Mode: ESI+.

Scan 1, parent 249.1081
[70.0660 31], [88.0764 22], [116.0711 999] C5H10NO2+, [117.0745 35], [132.0658 105] C5H10NO3+,
[160.0607 186] C6H10NO4+ (loss of C3H7NO2), [249.1084 38] C9H17N2O6+ precursor
-> Likely formula C9H16N2O6 ([M+H]+, ion C9H17N2O6+). Class: Carboxylic acids and derivatives. Retention time: 1.0 min.
Candidates for C9H16N2O6 [M+H]+, with the chance of each: 2-[2-[bis(carboxymethyl)amino]ethyl-methylamino]acetic acid, CN(CCN(CC(=O)O)CC(=O)O)CC(=O)O 0.49 | CC(NCCN(CC(=O)O)CC(=O)O)C(=O)O (in silico) 0.06 | none of these 0.45

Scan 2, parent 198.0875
[71.0499 115] C4H7O+, [83.0613 41] C4H7N2+, [95.0611 234] C5H7N2+, [96.0690 129], [109.0766 467] C6H9N2+ (loss of C2H3NO3),
[110.0718 999] C5H8N3+ (loss of C3H4O3), [124.0873 655] C6H10N3+ (loss of C2H2O3), [128.0457 283] C4H6N3O2+ (loss of C4H6O), [131.9748 116], [152.0822 595] C7H10N3O+ (loss of CH2O2),
[154.0976 154] C7H12N3O+ (loss of CO2), [154.9901 42], [156.0770 400] C6H10N3O2+ (loss of C2H2O), [170.0924 406] C7H12N3O2+ (loss of CO), [174.9851 67],
[175.9622 37], [180.0772 206] C8H10N3O2+ (loss of H2O), [198.0877 917] C8H12N3O3+ precursor
-> Likely formula C8H11N3O3 ([M+H]+, ion C8H12N3O3+). Class: Carboxylic acids and derivatives. Retention time: 1.1 min.

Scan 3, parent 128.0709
[55.0551 236] C4H7+ (loss of C2H3NO2), [56.0504 35], [81.0343 31], [82.0295 52] C4H4NO+ (loss of C2H6O), [82.0659 999] C5H8N+ (loss of CH2O2),
[83.0499 39], [83.0612 36], [83.0691 40], [84.0451 43] C4H6NO+ (loss of C2H4O), [97.0082 50],
[99.0039 150], [100.0249 71], [100.0763 74] C5H10NO+ (loss of CO), [105.0038 75], [111.0559 43],
[118.0353 61], [123.0141 53], [128.0709 367] C6H10NO2+ precursor
-> Ion formula C6H10NO2+; adduct and structure open. Retention time: 1.1 min.

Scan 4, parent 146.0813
[58.0661 47] C3H8N+ (loss of C3H4O3), [60.0453 59] C2H6NO+ (loss of C4H6O2), [70.0660 83] C4H8N+ (loss of C2H4O3), [72.0816 44] C4H10N+ (loss of C2H2O3), [82.0660 67] C5H8N+ (loss of CH2O2 + H2O),
[84.0451 67] C4H6NO+ (loss of C2H6O2), [84.9605 53], [86.0608 58] C4H8NO+ (loss of C2H4O2), [88.0400 999] C3H6NO2+ (loss of C3H6O), [90.0557 57] C3H8NO2+ (loss of C3H4O),
[100.0763 219] C5H10NO+ (loss of CH2O2), [105.0038 47], [110.0605 105] C6H8NO+ (loss of 2 H2O), [122.0196 51], [128.0197 148],
[128.0709 238] C6H10NO2+ (loss of H2O), [130.0501 65] C5H8NO3+ (loss of CH4), [146.0814 165] C6H12NO3+ precursor
-> Likely formula C6H11NO3 ([M+H]+, ion C6H12NO3+). Retention time: 1.1 min.

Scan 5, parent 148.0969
[57.0709 36], [67.0551 63] C5H7+ (loss of CH7NO3), [74.0245 149] C2H4NO2+ (loss of C4H10O), [84.0815 372] C5H10N+ (loss of CH2O2 + H2O), [84.9604 296],
[85.0655 999] C5H9O+ (loss of CH5NO2), [86.0688 53], [88.9533 53], [97.0082 39], [102.0919 523] C5H12NO+ (loss of CH2O2),
[102.9709 72], [103.0953 25], [130.0866 72] C6H12NO2+ (loss of H2O), [148.0971 164] C6H14NO3+ precursor
-> Ion formula C6H14NO3+; adduct and structure open. Class: Carboxylic acids and derivatives. Retention time: 1.0 min.

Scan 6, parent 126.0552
[53.0395 209] C4H5+ (loss of C2H3NO2), [55.0188 232] C3H3O+ (loss of C3H5NO), [55.0552 127] C4H7+ (loss of C2HNO2), [57.0344 35], [69.0343 864] C4H5O+ (loss of C2H3NO),
[71.0500 129] C4H7O+ (loss of C2HNO), [81.0342 999] C5H5O+ (loss of CH3NO), [83.0135 165] C4H3O2+ (loss of C2H5N), [83.0499 165] C5H7O+ (loss of HNCO), [84.0644 34],
[85.0290 84] C4H5O2+ (loss of C2H3N), [97.0290 302] C5H5O2+ (loss of CH3N), [97.0766 27], [99.0446 242] C5H7O2+ (loss of HCN), [108.0119 30],
[109.0290 429] C6H5O2+ (loss of NH3), [109.0765 207], [126.0554 37] C6H8NO2+ precursor
-> Ion formula C6H8NO2+; adduct and structure open. Retention time: 0.7 min.

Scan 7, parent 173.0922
[68.0502 87] C4H6N+, [70.0660 307] C4H8N+, [82.0660 106] C5H8N+ (loss of C2H5NO3), [84.0815 244] C5H10N+ (loss of C2H3NO3), [86.0608 404] C4H8NO+ (loss of C3H5NO2),
[90.9039 135], [98.0593 108] C5H8NO+ (loss of C2H5NO2), [99.0923 130] C5H11N2+ (loss of C2H2O3), [100.0764 112] C5H10NO+ (loss of C2H3NO2), [110.0716 102],
[114.0554 102] C5H8NO2+ (loss of C2H5NO), [116.0712 128] C5H10NO2+ (loss of C2H3NO), [127.0870 464] C6H11N2O+ (loss of CH2O2), [128.0710 772] C6H10NO2+ (loss of CH3NO), [131.9297 108],
[132.0659 332] C5H10NO3+ (loss of C2H3N), [149.9407 455], [173.0924 999] C7H13N2O3+ precursor
-> Ion formula C7H13N2O3+; adduct and structure open. Class: Carboxylic acids and derivatives. Retention time: 0.9 min.

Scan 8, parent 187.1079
[56.9657 156], [70.0660 161] C4H8N+, [84.0815 999] C5H10N+, [96.0814 280] C6H10N+ (loss of C2H5NO3), [98.0971 611] C6H12N+ (loss of C2H3NO3),
[100.9915 170], [112.0762 447] C6H10NO+ (loss of C2H5NO2), [119.0019 99], [124.0761 805] C7H10NO+ (loss of CH5NO2), [128.0709 178] C6H10NO2+ (loss of C2H5NO),
[128.9862 209], [130.0866 117] C6H12NO2+ (loss of C2H3NO), [141.1026 109] C7H13N2O+ (loss of CH2O2), [142.0865 486] C7H12NO2+ (loss of CH3NO), [146.9966 313],
[165.0074 317], [183.0179 217], [187.1078 150] C8H15N2O3+ precursor
-> Ion formula C8H15N2O3+; adduct and structure open. Retention time: 1.2 min.
Candidates, with the chance of each: CML - carboxymethyl lysine, NC(CCCCNCC(=O)O)C(=O)O as [M+H-H2O]+ 0.10 | 2-(3-amino-2-oxoazepan-1-yl)acetic acid, NC1CCCCN(CC(=O)O)C1=O as [M+H]+ 0.05 | N-(1-Carboxymethyl)-lysine, NCCCCC(NCC(=O)O)C(=O)O as [M+H-H2O]+ 0.03 | none of these 0.82

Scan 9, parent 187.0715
[56.9656 59], [68.0503 118] C4H6N+, [70.0659 168] C4H8N+, [84.0451 316] C4H6NO+, [84.0816 196] C5H10N+,
[96.0815 51] C6H10N+ (loss of CHNO4), [98.0971 110], [112.0762 94] C6H10NO+ (loss of CHNO3), [113.0715 94] C5H9N2O+ (loss of C2H2O3), [114.0555 680] C5H8NO2+ (loss of C2H3NO2),
[119.9756 56], [124.0760 153], [130.0502 260] C5H8NO3+ (loss of C2H3NO), [139.0390 85], [142.0501 312] C6H8NO3+ (loss of CH3NO),
[142.0862 80], [175.0315 155], [187.0716 999] C7H11N2O4+ precursor
-> Ion formula C7H11N2O4+; adduct and structure open. Class: Carboxylic acids and derivatives. Retention time: 1.2 min.
Candidates for C7H12N2O5 [M+H-H2O]+, with the chance of each: 5-amino-2-(carboxymethylamino)-5-oxopentanoic acid, NC(=O)CCC(NCC(=O)O)C(=O)O 0.13 | 2-[(2-amino-2-oxoethyl)amino]pentanedioic acid, NC(=O)CNC(CCC(=O)O)C(=O)O 0.03 | none of these 0.84

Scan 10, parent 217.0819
[56.0504 100] C3H6N+, [58.0661 98] C3H8N+, [70.0660 40] C4H8N+, [90.0556 20], [99.0921 22],
[102.0555 999] C4H8NO2+, [114.0553 26], [143.0818 271] C6H11N2O2+ (loss of C2H2O3), [145.0974 47] C6H13N2O2+ (loss of C2O3), [171.0766 69] C7H11N2O3+ (loss of CH2O2),
[189.0872 579] C7H13N2O4+ (loss of CO), [190.0903 24], [217.0821 47] C8H13N2O5+ precursor
-> Likely formula C8H12N2O5 ([M+H]+, ion C8H13N2O5+). Class: Carboxylic acids and derivatives. Retention time: 0.9 min.
Candidates, with the chance of each: 2-[4-(carboxymethyl)-3-oxopiperazin-1-yl]acetic acid, O=C(O)CN1CCN(CC(=O)O)C(=O)C1 as [M+H]+ 0.19 | Ethylenediaminetriacetic acid, O=C(O)CNCCN(CC(=O)O)CC(=O)O as [M+H-H2O]+ 0.13 | CC(C(=O)O)N1CC(C(=O)O)NCC1=O as [M+H]+ (in silico) 0.03 | none of these 0.65

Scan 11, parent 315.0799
[72.0815 11] C4H10N+, [125.1054 5], [138.0526 10] C5H9NNaO2+, [154.0114 10] C4H5NNaO4+, [170.9772 10],
[182.0426 173] C6H9NNaO4+, [183.0465 8], [188.9874 34], [239.0646 15] C8H12N2NaO5+ (loss of C2H4O3), [256.0672 9],
[257.0747 79] C8H14N2NaO6+ (loss of C2H2O2), [315.0801 999] C10H16N2NaO8+ precursor
-> Putatively EDTA (C10H16N2O8, [M+Na]+): C(CN(CC(=O)O)CC(=O)O)N(CC(=O)O)CC(=O)O Regioisomers cannot be ruled out by MS2. Belongs to Organic acids and derivatives > Carboxylic acids and derivatives. Retention time: 1.2 min.

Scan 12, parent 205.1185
[56.0504 47] C3H6N+, [56.9657 41], [70.0659 51] C4H8N+, [72.0816 999] C4H10N+, [84.0815 243] C5H10N+,
[98.0971 133] C6H12N+, [102.0556 54] C4H8NO2+, [112.0762 459] C6H10NO+ (loss of C2H7NO3), [124.0760 190] C7H10NO+ (loss of CH7NO3), [128.0708 54] C6H10NO2+ (loss of C2H7NO2),
[130.0502 353] C5H8NO3+ (loss of C3H9NO), [132.0659 42] C5H10NO3+ (loss of C3H7NO), [142.0866 123] C7H12NO2+ (loss of CH5NO2), [144.0659 108] C6H10NO3+ (loss of C2H7NO), [160.0608 48] C6H10NO4+ (loss of C2H7N),
[175.1083 68] C7H15N2O3+ (loss of CH2O), [187.1082 98] C8H15N2O3+ (loss of H2O), [205.1186 160] C8H17N2O4+ precursor
-> Likely formula C8H16N2O4 ([M+H]+, ion C8H17N2O4+). Class: Carboxylic acids and derivatives. Retention time: 1.2 min.
Candidates for C8H16N2O4 [M+H]+, with the chance of each: NCCCNC(CCC(=O)O)C(=O)O 0.10 | 2-(4-aminobutylamino)butanedioic acid, NCCCCNC(CC(=O)O)C(=O)O 0.03 | none of these 0.87

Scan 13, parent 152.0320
[69.0342 25], [88.0400 999] C3H6NO2+ (loss of C2HNaO), [89.0480 52], [90.9038 53], [92.9007 311],
[106.0327 24], [110.9116 53], [133.9275 71]
-> Ion formula C5H7NNaO3+; adduct and structure open. This ion alone may not settle the call. Retention time: 0.8 min.

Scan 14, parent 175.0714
[68.0503 313] C4H6N+, [70.0660 165] C4H8N+, [84.0451 999] C4H6NO+ (loss of C2H5NO3), [84.0816 73] C5H10N+ (loss of CHNO4), [86.0608 775] C4H8NO+ (loss of C2H3NO3),
[88.0399 130] C3H6NO2+ (loss of C3H5NO2), [102.0556 77] C4H8NO2+ (loss of C2H3NO2), [111.0560 73] C5H7N2O+ (loss of CH2O2 + H2O), [112.0397 141] C5H6NO2+ (loss of CH5NO2), [113.0714 90] C5H9N2O+ (loss of CH2O3),
[114.0553 106] C5H8NO2+ (loss of CH3NO2), [125.0028 118], [129.0662 419] C5H9N2O2+ (loss of CH2O2), [130.0502 488] C5H8NO3+ (loss of CH3NO), [151.9380 121],
[158.0451 115] C6H8NO4+ (loss of NH3), [159.0765 106], [175.0719 174] C6H11N2O4+ precursor
-> Ion formula C6H11N2O4+; adduct and structure open. Class: Carboxylic acids and derivatives. Retention time: 0.9 min.

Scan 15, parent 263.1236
[58.0661 47] C3H8N+, [70.0660 89] C4H8N+, [71.0501 88] C4H7O+, [84.0454 91] C4H6NO+, [88.0765 241] C4H10NO+,
[116.0712 149] C5H10NO2+, [130.0501 774] C5H8NO3+, [130.0865 999] C6H12NO2+, [132.0662 83] C5H10NO3+, [134.0813 361] C5H12NO3+,
[160.0611 223] C6H10NO4+, [165.0084 38], [183.0181 80], [190.9534 55], [216.9698 51],
[231.2328 38], [244.9649 175], [263.1237 48] C10H19N2O6+ precursor
-> Likely formula C10H18N2O6 ([M+H]+, ion C10H19N2O6+). Class: Carboxylic acids and derivatives. Retention time: 1.2 min.

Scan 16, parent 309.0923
[74.0608 32], [86.0608 51] C4H8NO+, [88.0400 82] C3H6NO2+, [114.0554 100] C5H8NO2+, [132.0658 785] C5H10NO3+,
[160.0606 999] C6H10NO4+, [161.0637 37]
-> Likely formula C10H16N2O9 ([M+H]+, ion C10H17N2O9+). Class: Carboxylic acids and derivatives. Retention time: 1.0 min.
Candidates for C10H16N2O9 [M+H]+, with the chance of each: O=C(O)CN(CC[N+]([O-])(CC(=O)O)CC(=O)O)CC(=O)O (in silico) 0.18 | O=C(O)CN(CCN(CC(=O)O)C(O)C(=O)O)CC(=O)O 0.14 | none of these 0.68

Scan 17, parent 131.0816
[56.0504 916] C3H6N+ (loss of C2H5NO2), [58.0660 180] C3H8N+ (loss of C2H3NO2), [72.0816 241] C4H10N+ (loss of CHNO2), [72.9380 908], [74.0609 650] C3H8NO+ (loss of C2H3NO),
[84.0451 999] C4H6NO+ (loss of CH5NO), [84.0815 296], [84.9604 497], [85.0767 881] C4H9N2+ (loss of CH2O2), [86.0608 472] C4H8NO+ (loss of CH3NO),
[88.0400 198] C3H6NO2+ (loss of C2H5N), [90.0556 501] C3H8NO2+ (loss of C2H3N), [90.9483 483], [102.0555 890] C4H8NO2+ (loss of CH3N), [113.9642 387],
[114.0556 182] C5H8NO2+ (loss of NH3), [114.0917 500], [131.0818 926] C5H11N2O2+ precursor
-> Ion formula C5H11N2O2+; adduct and structure open. Retention time: 1.1 min.

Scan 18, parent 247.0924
[74.0609 27], [84.0451 144] C4H6NO+, [86.0608 71] C4H8NO+, [88.0400 81] C3H6NO2+, [102.0554 134] C4H8NO2+,
[112.0401 51] C5H6NO2+, [114.0555 206] C5H8NO2+, [116.0712 58] C5H10NO2+, [130.0501 222] C5H8NO3+, [132.0659 854] C5H10NO3+,
[142.0505 64] C6H8NO3+, [147.0770 22], [158.0453 192] C6H8NO4+ (loss of C3H7NO2), [159.0764 29], [160.0607 999] C6H10NO4+ (loss of C3H5NO2),
[161.0639 31], [175.0719 26], [188.0795 94]
-> Ion formula C9H15N2O6+; adduct and structure open. Class: Carboxylic acids and derivatives. Retention time: 1.1 min.
Candidates, with the chance of each: O=C(O)CN(CO)CCN(CC(=O)O)CC(=O)O as [M+H-H2O]+ 0.17 | C=[N+](CCN(CC(=O)O)CC(=O)O)CC(=O)O as [M]+ 0.06 | none of these 0.77

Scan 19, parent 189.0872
[56.0504 150] C3H6N+, [58.0661 82] C3H8N+, [70.0660 36], [84.0451 82] C4H6NO+, [84.9605 36],
[86.0608 42] C4H8NO+, [88.0400 22], [102.0556 999] C4H8NO2+ (loss of C3H5NO2), [103.0587 21], [114.0554 35],
[130.0501 64] C5H8NO3+ (loss of C2H5NO), [130.0742 26], [132.0657 107] C5H10NO3+ (loss of C2H3NO), [143.0817 71] C6H11N2O2+ (loss of CH2O2), [162.0074 34],
[180.0184 26], [189.0874 243] C7H13N2O4+ precursor
-> Ion formula C7H13N2O4+; adduct and structure open. Class: Carboxylic acids and derivatives. May be an in-source fragment. Retention time: 1.1 min.

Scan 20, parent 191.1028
[58.0659 99] C3H8N+, [70.0660 588] C4H8N+, [86.0607 116] C4H8NO+, [88.0402 169] C3H6NO2+, [102.0556 104] C4H8NO2+ (loss of C3H7NO2),
[103.0588 95], [112.0762 999] C6H10NO+ (loss of CH5NO3), [114.0554 136] C5H8NO2+ (loss of C2H7NO2), [116.9640 100], [130.0866 133] C6H12NO2+ (loss of CH3NO2),
[134.9741 145], [144.9585 90], [144.9783 108], [146.0451 321] C5H8NO4+ (loss of C2H7N), [162.9692 238],
[165.0078 222], [172.9403 110], [191.1037 114] C7H15N2O4+ precursor
-> Ion formula C7H15N2O4+; adduct and structure open. Retention time: 1.2 min.

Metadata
Source: Equus caballus
Sample: material: blood plasma; method: dd-MS2 acquisition; health: equine metabolic syndrome (EMS treated group)
Title: Metabolomics Workbench ST000244 - GNPS - Metabolomic Diagnosis in Horse
Keywords: Metabolomics Workbench, ST000244, comparison
MassIVE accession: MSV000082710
